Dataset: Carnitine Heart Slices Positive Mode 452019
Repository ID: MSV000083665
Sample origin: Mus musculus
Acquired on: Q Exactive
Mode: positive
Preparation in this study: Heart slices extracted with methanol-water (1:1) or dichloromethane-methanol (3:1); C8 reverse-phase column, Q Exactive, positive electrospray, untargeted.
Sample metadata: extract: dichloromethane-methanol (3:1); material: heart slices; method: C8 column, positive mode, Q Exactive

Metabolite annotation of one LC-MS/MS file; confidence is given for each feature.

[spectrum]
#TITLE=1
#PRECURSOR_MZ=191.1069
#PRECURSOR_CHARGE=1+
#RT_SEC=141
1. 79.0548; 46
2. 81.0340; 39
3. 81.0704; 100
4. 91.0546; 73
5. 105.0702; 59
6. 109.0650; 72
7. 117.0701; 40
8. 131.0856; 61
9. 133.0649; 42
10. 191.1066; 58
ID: Composition C12H15O2+; not identified further. Estimated probability 0.92.
Peak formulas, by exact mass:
191.1066 C12H15O2+ precursor
133.0649 C9H9O+
131.0856 C10H11+
117.0701 C9H9+
109.0650 C7H9O+
105.0702 C8H9+
91.0546 C7H7+
81.0704 C6H9+
81.0340 C5H5O+
79.0548 C6H7+

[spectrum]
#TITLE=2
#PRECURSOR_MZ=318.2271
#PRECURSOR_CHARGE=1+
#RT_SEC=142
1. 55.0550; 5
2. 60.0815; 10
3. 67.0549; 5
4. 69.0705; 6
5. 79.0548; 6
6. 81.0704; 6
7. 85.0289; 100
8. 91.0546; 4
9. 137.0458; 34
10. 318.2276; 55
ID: Level 3: CAR 9:0;O | C16H31NO5 | [M+H]+.
Peak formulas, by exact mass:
318.2276 C16H32NO5+ precursor
91.0546 C7H7+
85.0289 C4H5O2+
81.0704 C6H9+
79.0548 C6H7+
69.0705 C5H9+
67.0549 C5H7+
60.0815 C3H10N+
55.0550 C4H7+

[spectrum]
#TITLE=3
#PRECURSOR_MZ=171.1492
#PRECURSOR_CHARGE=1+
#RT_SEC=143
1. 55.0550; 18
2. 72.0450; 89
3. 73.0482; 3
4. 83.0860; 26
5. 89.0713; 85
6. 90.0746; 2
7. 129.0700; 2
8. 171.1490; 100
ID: Ion C9H19N2O+, likely [M+H]+ of C9H18N2O; structure open. Estimated probability 0.92.
Peak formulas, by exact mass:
171.1490 C9H19N2O+ precursor
89.0713 C3H9N2O+
83.0860 C6H11+
72.0450 C3H6NO+
55.0550 C4H7+
Chance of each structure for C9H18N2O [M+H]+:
0.49 3-Cyclohexyl-1,1-dimethylurea, CN(C)C(=O)NC1CCCCC1
0.51 none of these

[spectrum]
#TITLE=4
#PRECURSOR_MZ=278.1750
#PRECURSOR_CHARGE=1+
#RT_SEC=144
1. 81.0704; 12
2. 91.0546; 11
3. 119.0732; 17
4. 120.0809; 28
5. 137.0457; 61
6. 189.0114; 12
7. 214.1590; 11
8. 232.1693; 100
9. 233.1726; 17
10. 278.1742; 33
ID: Ion C16H24NO3+, likely [M+H]+ of C16H23NO3; structure open. Estimated probability 0.93.
Peak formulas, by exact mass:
278.1742 C16H24NO3+ precursor
232.1693 C15H22NO+
214.1590 C15H20N+
120.0809 C8H10N+
119.0732 C8H9N+•
91.0546 C7H7+
81.0704 C6H9+

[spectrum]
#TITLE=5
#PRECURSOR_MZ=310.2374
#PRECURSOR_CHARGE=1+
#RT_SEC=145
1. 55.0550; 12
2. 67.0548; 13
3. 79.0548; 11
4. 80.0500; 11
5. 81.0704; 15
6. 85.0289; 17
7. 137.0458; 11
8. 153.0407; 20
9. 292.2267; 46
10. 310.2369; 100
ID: Composition C18H32NO3+; not identified further. Estimated probability 0.99.
Peak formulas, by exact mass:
310.2369 C18H32NO3+ precursor
292.2267 C18H30NO2+
85.0289 C4H5O2+
81.0704 C6H9+
80.0500 C5H6N+
79.0548 C6H7+
67.0548 C5H7+
55.0550 C4H7+

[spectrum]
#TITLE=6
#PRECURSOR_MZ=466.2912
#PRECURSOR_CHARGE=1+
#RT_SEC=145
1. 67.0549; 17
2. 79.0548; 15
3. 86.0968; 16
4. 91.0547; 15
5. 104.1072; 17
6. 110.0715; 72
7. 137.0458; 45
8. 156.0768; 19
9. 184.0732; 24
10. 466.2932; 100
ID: lysophosphatidylcholine; LPC 14:1; C22H44NO7P; [M+H]+.
Peak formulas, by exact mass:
466.2932 C22H45NO7P+ precursor
104.1072 C5H14NO+
91.0547 C7H7+
86.0968 C5H12N+
79.0548 C6H7+
67.0549 C5H7+

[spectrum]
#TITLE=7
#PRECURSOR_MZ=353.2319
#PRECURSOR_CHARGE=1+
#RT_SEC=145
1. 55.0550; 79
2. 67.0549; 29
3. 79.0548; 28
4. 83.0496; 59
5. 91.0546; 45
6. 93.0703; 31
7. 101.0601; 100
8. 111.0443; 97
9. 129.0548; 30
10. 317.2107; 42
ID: Composition C20H33O5+; not identified further. Estimated probability 1.00.
Peak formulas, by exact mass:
317.2107 C20H29O3+
129.0548 C6H9O3+
111.0443 C6H7O2+
101.0601 C5H9O2+
93.0703 C7H9+
91.0546 C7H7+
83.0496 C5H7O+
79.0548 C6H7+
67.0549 C5H7+
55.0550 C4H7+

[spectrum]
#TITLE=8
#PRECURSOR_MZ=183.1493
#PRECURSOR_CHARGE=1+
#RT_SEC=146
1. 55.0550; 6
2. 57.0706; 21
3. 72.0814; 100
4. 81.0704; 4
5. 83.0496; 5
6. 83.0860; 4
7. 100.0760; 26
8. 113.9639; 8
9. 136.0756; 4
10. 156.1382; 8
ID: Composition C10H19N2O+; not identified further. Estimated probability 1.00.
Peak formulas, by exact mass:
156.1382 C9H18NO+
100.0760 C5H10NO+
83.0860 C6H11+
83.0496 C5H7O+
72.0814 C4H10N+
57.0706 C4H9+
55.0550 C4H7+
